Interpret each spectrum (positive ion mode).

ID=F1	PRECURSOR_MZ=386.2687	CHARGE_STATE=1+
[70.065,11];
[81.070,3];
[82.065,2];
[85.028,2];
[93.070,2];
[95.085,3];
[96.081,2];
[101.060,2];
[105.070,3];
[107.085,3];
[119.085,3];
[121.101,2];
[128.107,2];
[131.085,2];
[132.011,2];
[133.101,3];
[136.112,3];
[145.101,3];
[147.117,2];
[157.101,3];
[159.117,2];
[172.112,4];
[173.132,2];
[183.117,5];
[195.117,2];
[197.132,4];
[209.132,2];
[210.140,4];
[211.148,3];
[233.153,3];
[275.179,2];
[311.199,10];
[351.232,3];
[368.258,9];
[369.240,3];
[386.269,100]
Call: Ion formula probably C24H36NO3+. (p = 0.90). RT = 4.1 min.
Fragment ions: 70.065 C4H8N+ | 81.070 C6H9+ | 82.065 C5H8N+ | 85.028 C4H5O2+ | 93.070 C7H9+ | 95.085 C7H11+ | 96.081 C6H10N+ | 101.060 C5H9O2+ | 105.070 C8H9+ | 107.085 C8H11+ | 119.085 C9H11+ | 121.101 C9H13+ | 128.107 C7H14NO+ | 131.085 C10H11+ | 136.112 C9H14N+ | 145.101 C11H13+ | 147.117 C11H15+ | 157.101 C12H13+ | 159.117 C12H15+ | 172.112 C12H14N+ | 173.132 C13H17+ | 183.117 C14H15+ | 195.117 C15H15+ | 197.132 C15H17+ | 209.132 C16H17+ | 210.140 C16H18+• | 211.148 C16H19+ | 233.153 C15H21O2+ | 275.179 C21H23+ | 311.199 C21H27O2+ (loss of C3H9NO) | 351.232 C24H31O2+ (loss of H2O + NH3) | 368.258 C24H34NO2+ (loss of H2O) | 386.269 precursor

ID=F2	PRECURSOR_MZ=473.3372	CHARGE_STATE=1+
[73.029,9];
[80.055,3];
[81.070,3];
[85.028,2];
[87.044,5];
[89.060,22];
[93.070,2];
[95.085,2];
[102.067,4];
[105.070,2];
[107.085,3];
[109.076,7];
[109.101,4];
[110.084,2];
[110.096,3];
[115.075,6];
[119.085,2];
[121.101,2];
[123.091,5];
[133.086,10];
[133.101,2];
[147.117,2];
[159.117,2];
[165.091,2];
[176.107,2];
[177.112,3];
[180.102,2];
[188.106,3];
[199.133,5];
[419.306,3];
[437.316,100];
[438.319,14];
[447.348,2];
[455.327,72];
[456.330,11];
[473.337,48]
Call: Ion formula probably C28H45N2O4+. (p = 0.75). RT = 4.1 min.
Fragment ions: 73.029 C3H5O2+ | 87.044 C4H7O2+ | 109.076 C6H9N2+ | 115.075 C6H11O2+ | 123.091 C7H11N2+ | 199.133 C11H19O3+ | 437.316 C28H41N2O2+ (loss of 2 H2O) | 455.327 C28H43N2O3+ (loss of H2O) | 473.337 precursor

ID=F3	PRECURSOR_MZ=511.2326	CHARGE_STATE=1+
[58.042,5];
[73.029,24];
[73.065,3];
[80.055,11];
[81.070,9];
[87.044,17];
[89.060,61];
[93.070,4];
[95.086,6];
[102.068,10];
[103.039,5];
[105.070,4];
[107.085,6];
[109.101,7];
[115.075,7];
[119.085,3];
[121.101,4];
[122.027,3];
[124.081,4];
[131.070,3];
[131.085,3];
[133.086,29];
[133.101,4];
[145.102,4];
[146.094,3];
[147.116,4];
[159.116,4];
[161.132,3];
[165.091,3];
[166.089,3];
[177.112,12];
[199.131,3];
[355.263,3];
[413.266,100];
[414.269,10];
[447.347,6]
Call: Likely formula C24H40O8S ([M+Na]+, ion C24H40NaO8S+). Likely class: Steroids and steroid derivatives. (p = 0.96). RT = 4.2 min.
Fragment ions: 73.029 C3H5O2+ | 81.070 C6H9+ | 87.044 C4H7O2+ | 89.060 C4H9O2+ | 93.070 C7H9+ | 95.086 C7H11+ | 103.039 C4H7O3+ | 107.085 C8H11+ | 109.101 C8H13+ | 115.075 C6H11O2+ | 121.101 C9H13+ | 177.112 C8H17O4+ | 413.266 C24H38NaO4+ (loss of H2O4S)

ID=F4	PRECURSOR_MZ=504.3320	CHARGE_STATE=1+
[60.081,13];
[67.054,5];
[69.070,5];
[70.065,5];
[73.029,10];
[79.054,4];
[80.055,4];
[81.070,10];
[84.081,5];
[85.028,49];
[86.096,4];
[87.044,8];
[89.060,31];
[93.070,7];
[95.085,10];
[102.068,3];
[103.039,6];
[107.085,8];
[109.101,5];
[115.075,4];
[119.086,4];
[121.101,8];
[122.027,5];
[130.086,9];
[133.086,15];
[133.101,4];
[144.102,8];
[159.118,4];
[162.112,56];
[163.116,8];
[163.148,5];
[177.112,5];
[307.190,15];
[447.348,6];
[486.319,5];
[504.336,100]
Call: Not annotated. RT = 4.2 min

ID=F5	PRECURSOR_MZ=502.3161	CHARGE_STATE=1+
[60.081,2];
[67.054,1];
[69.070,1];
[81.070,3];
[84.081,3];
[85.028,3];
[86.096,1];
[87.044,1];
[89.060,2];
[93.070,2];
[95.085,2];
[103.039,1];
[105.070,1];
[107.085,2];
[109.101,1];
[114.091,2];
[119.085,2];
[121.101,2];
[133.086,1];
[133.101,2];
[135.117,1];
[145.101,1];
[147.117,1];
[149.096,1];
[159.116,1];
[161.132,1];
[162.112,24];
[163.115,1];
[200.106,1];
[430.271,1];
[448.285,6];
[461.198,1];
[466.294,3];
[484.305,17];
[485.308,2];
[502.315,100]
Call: Ion formula C29H44NO6+; adduct and structure open. (p = 0.97). RT = 4.2 min.
Fragment ions: 60.081 C3H10N+ | 67.054 C5H7+ | 69.070 C5H9+ | 81.070 C6H9+ | 84.081 C5H10N+ | 85.028 C4H5O2+ | 86.096 C5H12N+ | 93.070 C7H9+ | 95.085 C7H11+ | 105.070 C8H9+ | 107.085 C8H11+ | 109.101 C8H13+ | 114.091 C6H12NO+ | 119.085 C9H11+ | 121.101 C9H13+ | 135.117 C10H15+ | 145.101 C11H13+ | 147.117 C11H15+ | 159.116 C12H15+ | 162.112 C7H16NO3+ | 448.285 C29H38NO3+ (loss of 3 H2O) | 466.294 C29H40NO4+ (loss of 2 H2O) | 484.305 C29H42NO5+ (loss of H2O) | 502.315 precursor

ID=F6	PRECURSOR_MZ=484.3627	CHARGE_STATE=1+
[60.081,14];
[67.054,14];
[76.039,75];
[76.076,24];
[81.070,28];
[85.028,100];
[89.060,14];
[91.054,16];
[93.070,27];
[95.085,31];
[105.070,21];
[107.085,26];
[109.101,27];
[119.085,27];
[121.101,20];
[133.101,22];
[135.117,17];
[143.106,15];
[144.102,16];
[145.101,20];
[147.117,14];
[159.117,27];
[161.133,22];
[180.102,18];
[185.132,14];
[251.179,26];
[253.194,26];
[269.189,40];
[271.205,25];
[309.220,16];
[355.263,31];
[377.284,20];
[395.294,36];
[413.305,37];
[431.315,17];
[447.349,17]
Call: Level 3: CAR 20:2;O2 | C27H49NO6 | [M+H]+. RT = 4.3 min.
Fragment ions: 60.081 C3H10N+ | 67.054 C5H7+ | 76.039 C2H6NO2+ | 76.076 C3H10NO+ | 81.070 C6H9+ | 85.028 C4H5O2+ | 91.054 C7H7+ | 93.070 C7H9+ | 95.085 C7H11+ | 105.070 C8H9+ | 107.085 C8H11+ | 109.101 C8H13+ | 119.085 C9H11+ | 121.101 C9H13+ | 135.117 C10H15+ | 143.106 C8H15O2+ | 144.102 C7H14NO2+ | 145.101 C11H13+ | 147.117 C11H15+ | 159.117 C12H15+ | 161.133 C12H17+ | 180.102 C10H14NO2+ | 185.132 C14H17+ | 251.179 C19H23+ | 253.194 C19H25+ | 355.263 C24H35O2+ | 395.294 C27H39O2+ (loss of H11NO4) | 413.305 C27H41O3+ (loss of H9NO3) | 431.315 C27H43O4+ (loss of 2 H2O + NH3)

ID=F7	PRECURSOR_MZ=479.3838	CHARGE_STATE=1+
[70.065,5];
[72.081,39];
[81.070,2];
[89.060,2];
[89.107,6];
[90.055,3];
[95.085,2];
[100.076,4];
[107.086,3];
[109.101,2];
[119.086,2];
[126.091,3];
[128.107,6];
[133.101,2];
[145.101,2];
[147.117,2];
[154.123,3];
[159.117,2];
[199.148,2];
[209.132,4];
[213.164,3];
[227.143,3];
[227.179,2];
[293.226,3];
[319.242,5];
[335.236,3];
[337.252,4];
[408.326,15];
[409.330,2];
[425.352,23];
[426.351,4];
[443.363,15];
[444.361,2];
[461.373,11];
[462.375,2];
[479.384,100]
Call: Formula C28H50N2O4, ion [M+H]+. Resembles Putrescine-CA (CC(CCC(=O)NCCCCN)C1CCC2C3C(O)CC4CC(O)CCC4(C)C3CC(O)C12C) but not peak for peak; possibly an isomer. RT = 4.3 min.
Fragment ions: 72.081 C4H10N+ | 89.107 C4H13N2+ | 95.085 C7H11+ | 100.076 C5H10NO+ | 107.086 C8H11+ | 119.086 C9H11+ | 126.091 C7H12NO+ | 128.107 C7H14NO+ | 145.101 C11H13+ | 147.117 C11H15+ | 154.123 C9H16NO+ | 159.117 C12H15+ | 199.148 C15H19+ | 209.132 C16H17+ | 213.164 C16H21+ | 227.143 C16H19O+ | 227.179 C17H23+ | 408.326 C28H42NO+ (loss of H9NO3) | 425.352 C28H45N2O+ (loss of 3 H2O) | 443.363 C28H47N2O2+ (loss of 2 H2O) | 461.373 C28H49N2O3+ (loss of H2O) | 479.384 precursor

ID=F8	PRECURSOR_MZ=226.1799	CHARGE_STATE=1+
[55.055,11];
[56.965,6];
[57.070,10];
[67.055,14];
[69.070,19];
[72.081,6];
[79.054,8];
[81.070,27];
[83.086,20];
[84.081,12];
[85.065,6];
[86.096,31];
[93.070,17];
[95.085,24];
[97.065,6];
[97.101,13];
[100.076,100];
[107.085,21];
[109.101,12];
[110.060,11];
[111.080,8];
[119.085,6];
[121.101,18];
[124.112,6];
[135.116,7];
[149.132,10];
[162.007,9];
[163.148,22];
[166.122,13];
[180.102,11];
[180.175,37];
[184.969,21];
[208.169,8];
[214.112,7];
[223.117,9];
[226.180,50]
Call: Ion formula C13H24NO2+; adduct and structure open. (p = 0.97). RT = 4.3 min.
Fragment ions: 55.055 C4H7+ | 57.070 C4H9+ | 67.055 C5H7+ | 69.070 C5H9+ | 72.081 C4H10N+ | 79.054 C6H7+ | 81.070 C6H9+ | 83.086 C6H11+ | 84.081 C5H10N+ | 85.065 C5H9O+ | 86.096 C5H12N+ | 93.070 C7H9+ | 95.085 C7H11+ | 97.065 C6H9O+ | 97.101 C7H13+ | 100.076 C5H10NO+ | 107.085 C8H11+ | 109.101 C8H13+ | 110.060 C6H8NO+ | 111.080 C7H11O+ | 119.085 C9H11+ | 121.101 C9H13+ | 124.112 C8H14N+ | 135.116 C10H15+ (loss of C3H9NO2) | 149.132 C11H17+ (loss of C2H7NO2) | 163.148 C12H19+ (loss of CH5NO2) | 166.122 C10H16NO+ (loss of C3H8O) | 180.175 C12H22N+ (loss of CH2O2) | 208.169 C13H22NO+ (loss of H2O) | 226.180 precursor

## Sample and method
Organism or sample type: Homo sapiens
Acquired on: Q Exactive
Study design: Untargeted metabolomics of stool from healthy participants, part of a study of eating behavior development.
Material: stool
Method: C18 RP-UHPLC, Q Exactive, positive mode
Clinical group: healthy
Extract: ethanol-water (9:1)
Data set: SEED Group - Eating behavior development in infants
Tags: Metabolomics
